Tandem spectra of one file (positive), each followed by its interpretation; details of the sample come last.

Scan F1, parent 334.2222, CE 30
57.0336:50[C3H5O+] 97.0646:88[C6H9O+] 99.0435:49[C5H7O2+] 101.0594:83[C5H9O2+] 113.0596:99[C6H9O2+] 120.9668:38 123.0799:41[C8H11O+] 131.0701:100[C6H11O3+] 167.0547:39[C5H11O6+ loss of C11H21N]
What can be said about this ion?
Ion formula C16H32NO6+; adduct and structure open. It comes off at 5.7 min.

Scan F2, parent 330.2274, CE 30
59.9007:49 88.1122:100[C5H14N+] 92.0204:56 169.0853:66[C9H13O3+ loss of C8H19NO2] 172.9207:50
What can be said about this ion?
Ion formula C17H32NO5+; adduct and structure open. It comes off at 5.7 min.

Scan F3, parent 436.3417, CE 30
57.0698:8[C4H9+] 71.0854:15[C5H11+] 74.0962:4 149.0231:100[C8H5O3+] 167.0337:22[C8H7O4+]
Best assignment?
Ion C26H46NO4+, likely [M+NH4]+ of C26H42O4; structure open. Likely class: Benzene and substituted derivatives. It comes off at 5.7 min.

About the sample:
Organism or sample type: Caenorhabditis elegans
Instrument: Thermo Orbitrap ID-X Tribrid
Sample: genotype: osm-8(dr170) mutant; time: day 1 adult; method: positive mode lipidomics, C18; material: whole worms (day 1 adults); medium: NGM plates with OP50, 51 mM NaCl; sample source: C.Elegans tissue
Title: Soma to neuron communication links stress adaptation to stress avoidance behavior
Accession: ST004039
